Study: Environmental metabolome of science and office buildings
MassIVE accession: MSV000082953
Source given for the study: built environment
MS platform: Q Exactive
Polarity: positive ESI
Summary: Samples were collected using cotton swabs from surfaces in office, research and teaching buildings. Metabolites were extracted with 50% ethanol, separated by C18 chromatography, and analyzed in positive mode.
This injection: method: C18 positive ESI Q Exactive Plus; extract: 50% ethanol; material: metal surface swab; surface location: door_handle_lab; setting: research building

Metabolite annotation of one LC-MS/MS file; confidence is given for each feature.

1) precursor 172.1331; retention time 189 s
154.1224(1.00) [C9H16NO+] 109.1011(0.77) [C8H13+] 172.1330(0.45) [C9H18NO2+ precursor] 67.0543(0.38) [C5H7+] 112.0756(0.37) [C6H10NO+] 56.0497(0.23) [C3H6N+] 69.0699(0.19) [C5H9+] 137.0959(0.12) [C9H13O+] 95.0854(0.12) [C7H11+] 119.0854(0.10) [C9H11+] 137.0597(0.08) 81.0698(0.08) [C6H9+] 71.0491(0.08) [C4H7O+] 93.0698(0.08) [C7H9+]
Interpretation: The ion is C9H18NO2+. (p = 1.00)

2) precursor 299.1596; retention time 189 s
70.0652(1.00) [C4H8N+] 239.1270(0.50) [C13H19O4+] 99.0440(0.44) [C5H7O2+] 98.0600(0.41) [C5H8NO+] 140.1069(0.41) [C8H14NO+] 95.0491(0.40) [C6H7O+] 221.1167(0.39) [C13H17O3+] 93.0698(0.29) [C7H9+] 281.1504(0.29) [C14H21N2O4+] 299.1590(0.28) [C14H23N2O5+ precursor] 133.1011(0.25) [C10H13+] 158.1174(0.23) [C8H16NO2+] 151.1116(0.23) [C10H15O+] 203.1065(0.22) [C13H15O2+]
Interpretation: Ion C14H23N2O5+, likely [M+H]+ of C14H22N2O5; structure open. (p = 0.76)

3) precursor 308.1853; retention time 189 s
308.1861(1.00) [C17H26NO4+ precursor] 290.1748(0.33) [C17H24NO3+] 291.1746(0.03) 262.1799(0.03) [C16H24NO2+] 125.0597(0.03) [C7H9O2+] 272.1645(0.03) [C17H22NO2+] 85.0647(0.03) [C5H9O+] 123.0803(0.03) [C8H11O+] 95.0491(0.02) [C6H7O+] 151.0753(0.02) [C9H11O2+] 290.1424(0.02) 263.1401(0.02) 107.0855(0.02) [C8H11+] 99.0440(0.02) [C5H7O2+]
Interpretation: Ion C17H26NO4+, likely [M+H]+ of C17H25NO4; structure open. (p = 0.84).
Possible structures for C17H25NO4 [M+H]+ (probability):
CCC1C2OC(=O)C(C)C2C23CCN4CCCCC1(O2)C43O, p=0.05
CC1OC2C(C)C(=O)OC2C1C1CCCCN2C(=O)CCC12, p=0.05
CC(C)C1(O)C2C(=O)OC1C13OCCN1CC1CCC2C13C, p=0.03
CC(C)C1C2C(=O)OC1C13OCCN1CC1CCC2(O)C13C, p=0.03
not listed, p=0.84

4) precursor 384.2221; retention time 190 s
173.0807(1.00) [C8H13O4+] 155.0701(0.25) [C8H11O3+] 349.1853(0.24) [C16H29O8+] 89.0596(0.12) [C4H9O2+] 239.1489(0.11) [C10H23O6+] 172.1330(0.10) [C9H18NO2+] 217.1064(0.10) 111.0440(0.09) [C6H7O2+] 261.1327(0.08) 133.0858(0.08) [C6H13O3+] 121.0396(0.07) 365.1706(0.06) 174.0841(0.05) 70.0652(0.04)
Interpretation: Ion C16H34NO9+, likely [M+NH4]+ of C16H30O9; structure open. (p = 0.96).
Possible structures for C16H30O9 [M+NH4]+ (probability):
O=C(O)CCCCC(=O)OCCOCCOCCOCCOCCO, p=0.52
not listed, p=0.48

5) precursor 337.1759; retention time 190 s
337.1750(1.00) [C17H25N2O5+ precursor] 319.1649(0.66) [C17H23N2O4+] 121.0396(0.60) [C6H5N2O+] 121.1011(0.08) [C9H13+] 136.0756(0.07) [C8H10NO+] 139.1117(0.07) [C9H15O+] 262.1801(0.06) [C16H24NO2+] 139.0502(0.06) [C6H7N2O2+] 93.0698(0.05) [C7H9+] 320.1678(0.05) 163.1115(0.04) [C11H15O+] 123.0804(0.04) [C8H11O+] 301.1536(0.04) [C17H21N2O3+] 119.0854(0.03) [C9H11+]
Interpretation: Ion C17H25N2O5+; neutral C17H24N2O5, RDBE 7; structure open.

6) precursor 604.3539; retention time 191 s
89.0596(1.00) [C4H9O2+] 133.0858(0.63) [C6H13O3+] 87.0440(0.35) [C4H7O2+] 99.0440(0.29) [C5H7O2+] 587.3273(0.26) [C26H51O14+] 155.0701(0.20) [C8H11O3+] 111.0440(0.17) [C6H7O2+] 177.1121(0.16) [C8H17O4+] 69.0335(0.13) [C4H5O+] 125.0597(0.08) [C7H9O2+] 173.0807(0.07) [C8H13O4+] 83.0491(0.07) [C5H7O+] 131.0702(0.07) [C6H11O3+] 305.1590(0.06) [C14H25O7+]
Interpretation: Ion C26H54NO14+, likely [M+NH4]+ of C26H50O14; structure open. (p = 0.97)

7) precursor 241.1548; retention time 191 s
223.1443(1.00) [C12H19N2O2+] 154.1225(0.40) [C9H16NO+] 180.1381(0.27) [C11H18NO+] 198.1488(0.22) [C11H20NO2+] 70.0652(0.21) [C4H8N+] 177.0909(0.17) [C11H13O2+] 86.0964(0.13) [C5H12N+] 163.1116(0.12) [C11H15O+] 70.0288(0.11) [C3H4NO+] 172.1330(0.11) [C9H18NO2+] 241.1561(0.10) [C12H21N2O3+ precursor] 56.0497(0.08) [C3H6N+] 137.0960(0.07) [C9H13O+] 99.0440(0.07) [C5H7O2+]
Interpretation: The ion is C12H21N2O3+. (p = 0.95)

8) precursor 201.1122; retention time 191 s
137.0960(1.00) [C9H13O+] 119.0854(0.74) [C9H11+] 201.1116(0.62) [C10H17O4+ precursor] 140.1068(0.57) 95.0854(0.39) [C7H11+] 109.1011(0.21) [C8H13+] 158.1174(0.19) 165.0909(0.18) [C10H13O2+] 101.0233(0.14) [C4H5O3+] 123.0803(0.12) [C8H11O+] 93.0698(0.11) [C7H9+] 155.1064(0.10) [C9H15O2+] 147.0802(0.09) [C10H11O+] 97.1011(0.09) [C7H13+]
Interpretation: The ion is C10H17O4+. Possibly formed in the source. (p = 1.00)

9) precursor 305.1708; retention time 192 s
170.1174(1.00) [C9H16NO2+] 270.1333(0.46) [C13H20NO5+] 287.1602(0.30) [C13H23N2O5+] 61.0398(0.24) 189.1121(0.18) [C9H17O4+] 125.0960(0.15) [C8H13O+] 153.0909(0.14) [C9H13O2+] 152.1068(0.13) [C9H14NO+] 213.1233(0.12) [C10H17N2O3+] 124.1120(0.12) [C8H14N+] 227.1271(0.11) [C12H19O4+] 113.0596(0.10) [C6H9O2+] 107.0855(0.08) [C8H11+] 97.1011(0.07) [C7H13+]
Interpretation: Ion C13H25N2O6+, likely [M+H]+ of C13H24N2O6; structure open. (p = 0.99)

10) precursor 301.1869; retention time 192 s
223.1440(1.00) [C12H19N2O2+] 241.1545(0.54) [C12H21N2O3+] 154.1225(0.30) [C9H16NO+] 172.1330(0.18) [C9H18NO2+] 198.1488(0.17) [C11H20NO2+] 180.1382(0.14) [C11H18NO+] 215.1389(0.10) [C10H19N2O3+] 224.1473(0.07) 163.1116(0.05) [C11H15O+] 70.0651(0.05) [C4H8N+] 70.0288(0.04) [C3H4NO+]
Interpretation: Level 4: C13H24N4O4 | [M+H]+.

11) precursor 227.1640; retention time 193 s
109.1011(1.00) [C8H13+] 151.1116(0.68) [C10H15O+] 209.1532(0.55) [C13H21O2+] 127.1116(0.43) [C8H15O+] 123.0804(0.39) [C8H11O+] 125.0960(0.32) 71.0492(0.29) [C4H7O+] 191.1429(0.25) [C13H19O+] 99.0804(0.25) 99.0440(0.22) [C5H7O2+] 107.0855(0.21) [C8H11+] 85.0647(0.21) [C5H9O+] 133.1012(0.18) [C10H13+] 149.1324(0.17) [C11H17+]
Interpretation: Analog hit: 7-methylidene-10-oxo-4-propan-2-ylundec-5-enoic acid | C=C(C=CC(CCC(=O)O)C(C)C)CCC(C)=O | [M+H]+ | delta -26.0157 | -C2H2. Formula C13H22O3, [M+H]+. The scaffold is a hypothesis.

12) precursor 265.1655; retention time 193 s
59.0494(1.00) [C3H7O+] 131.0703(0.68) [C6H11O3+] 103.0753(0.17) [C5H11O2+] 247.1460(0.15) 99.0441(0.13) [C5H7O2+] 229.1348(0.08) 117.0909(0.05) [C6H13O2+] 85.0648(0.05) [C5H9O+] 120.0808(0.05) 121.0396(0.05) 145.1010(0.04) [C11H13+] 93.0698(0.04) [C7H9+] 222.1486(0.04) 123.0916(0.04)
Interpretation: Ion C12H25O6+, likely [M+H]+ of C12H24O6; structure open. (p = 0.93).
Possible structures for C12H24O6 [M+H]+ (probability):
CC(O)COC(C)COC(C)COC(C)C(=O)O (in silico), p=0.16
2-[2-(2-hydroxypropoxy)propoxy]propyl 2-hydroxypropanoate, CC(O)COC(C)COC(C)COC(=O)C(C)O, p=0.11
CC(CO)OCC(C)OCC(C)OCC(O)C=O, p=0.03
not listed, p=0.70

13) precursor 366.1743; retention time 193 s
203.0914(1.00) [C9H15O5+] 185.0809(0.38) [C9H13O4+] 111.0440(0.29) [C6H7O2+] 331.1374(0.28) [C15H23O8+] 129.0546(0.23) [C6H9O3+] 101.0597(0.17) [C5H9O2+] 349.1749(0.11) 147.0652(0.08) [C6H11O4+] 121.0396(0.08) 348.1818(0.06) 139.0502(0.06) 173.0811(0.06) [C8H13O4+] 204.0949(0.06) 83.0491(0.06) [C5H7O+]
Interpretation: Ion C15H28NO9+, likely [M+NH4]+ of C15H24O9; structure open. (p = 0.96).
Possible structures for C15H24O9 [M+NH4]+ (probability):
O=C(O)CCCCC(=O)OCC(CO)OC(=O)CCCCC(=O)O, p=0.30
O=C(O)CCCCC(=O)OCC(O)COC(=O)CCCCC(=O)O (in silico), p=0.10
not listed, p=0.60

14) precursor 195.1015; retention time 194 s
135.0804(1.00) [C9H11O+] 177.0907(0.91) [C11H13O2+] 89.0597(0.58) 149.0960(0.53) [C10H13O+] 131.0855(0.52) [C10H11+] 195.1018(0.34) [C11H15O3+ precursor] 107.0855(0.32) [C8H11+] 93.0698(0.32) [C7H9+] 159.0804(0.30) [C11H11O+] 138.0661(0.29) 111.0440(0.25) [C6H7O2+] 125.0597(0.22) [C7H9O2+] 117.0698(0.21) [C9H9+] 152.1068(0.20)
Interpretation: The ion is C11H15O3+. (p = 1.00)

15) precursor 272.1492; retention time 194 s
70.0652(1.00) [C4H8N+] 226.1436(0.37) [C12H20NO3+] 116.0705(0.23) [C5H10NO2+] 254.1376(0.19) [C13H20NO4+] 272.1467(0.15) [C13H22NO5+ precursor] 253.1553(0.09) 235.1450(0.08) 83.0855(0.07) [C6H11+] 169.0858(0.06) [C9H13O3+] 95.0855(0.06) [C7H11+] 211.1320(0.06) [C12H19O3+] 61.0399(0.05) 97.0396(0.05) 111.0804(0.05) [C7H11O+]
Interpretation: Ion C13H22NO5+, likely [M+H]+ of C13H21NO5; structure open. (p = 0.97).
Possible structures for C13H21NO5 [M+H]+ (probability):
O=C(O)CCCCCCC(=O)N1CCCC1C(=O)O (in silico), p=0.17
not listed, p=0.83

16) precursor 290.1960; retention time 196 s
76.0393(1.00) [C2H6NO2+] 161.1323(0.72) [C12H17+] 95.0854(0.69) [C7H11+] 254.1755(0.58) [C14H24NO3+] 179.1429(0.55) [C12H19O+] 81.0698(0.47) [C6H9+] 227.1636(0.43) [C13H23O3+] 109.1011(0.33) [C8H13+] 186.1487(0.31) [C10H20NO2+] 127.1116(0.28) [C8H15O+] 71.0491(0.27) [C4H7O+] 119.0855(0.26) [C9H11+] 272.1887(0.25) 271.1655(0.25)
Interpretation: Ion C14H28NO5+, likely [M+H]+ of C14H27NO5; structure open. (p = 0.94)

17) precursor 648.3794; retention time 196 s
89.0596(1.00) [C4H9O2+] 133.0858(0.63) [C6H13O3+] 87.0440(0.35) [C4H7O2+] 99.0440(0.27) [C5H7O2+] 155.0701(0.19) [C8H11O3+] 631.3536(0.17) [C28H55O15+] 177.1120(0.17) [C8H17O4+] 111.0440(0.16) [C6H7O2+] 69.0335(0.13) [C4H5O+] 173.0807(0.07) [C8H13O4+] 125.0596(0.07) [C7H9O2+] 83.0491(0.07) [C5H7O+] 131.0703(0.06) [C6H11O3+] 199.0963(0.05) [C10H15O4+]
Interpretation: Ion C28H58NO15+, likely [M+NH4]+ of C28H54O15; structure open. (p = 0.97).
Possible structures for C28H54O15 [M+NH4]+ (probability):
OCCOCCOCCOCCOCCOCCOC1COC2C(OCCOCCOCCOCCOCCO)COC12 (in silico), p=0.14
not listed, p=0.86

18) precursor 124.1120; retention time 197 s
124.1120(1.00) [C8H14N+ precursor] 79.0542(0.28) [C6H7+] 107.0854(0.26) [C8H11+] 81.0698(0.20) [C6H9+] 67.0543(0.12) [C5H7+] 55.0545(0.11) [C4H7+] 97.0647(0.10) 82.0650(0.10) [C5H8N+] 83.0490(0.08) 69.0335(0.08) 95.0854(0.07) [C7H11+] 97.1011(0.06) [C7H13+] 96.0443(0.05) 83.0855(0.05) [C6H11+]
Interpretation: The ion is C8H14N+. (p = 0.95)

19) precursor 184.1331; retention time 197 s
184.1330(1.00) [C10H18NO2+ precursor] 121.1010(0.85) [C9H13+] 139.1116(0.55) [C9H15O+] 138.1275(0.50) [C9H16N+] 97.1011(0.32) [C7H13+] 93.0698(0.29) [C7H9+] 81.0698(0.28) [C6H9+] 156.1381(0.27) [C9H18NO+] 69.0699(0.25) [C5H9+] 97.0647(0.20) [C6H9O+] 107.0854(0.20) [C8H11+] 149.0959(0.19) [C10H13O+] 95.0854(0.17) [C7H11+] 100.0756(0.12) [C5H10NO+]
Interpretation: The ion is C10H18NO2+. (p = 1.00)

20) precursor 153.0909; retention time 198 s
153.0908(1.00) [C9H13O2+ precursor] 93.0698(0.53) [C7H9+] 107.0854(0.48) [C8H11+] 79.0542(0.45) [C6H7+] 95.0490(0.29) [C6H7O+] 110.0964(0.28) 135.0803(0.21) [C9H11O+] 81.0698(0.19) [C6H9+] 111.0803(0.18) [C7H11O+] 109.0647(0.17) [C7H9O+] 67.0543(0.15) [C5H7+] 56.0497(0.15) 125.0960(0.14) [C8H13O+] 124.1120(0.13)
Interpretation: The ion is C9H13O2+. (p = 1.00)
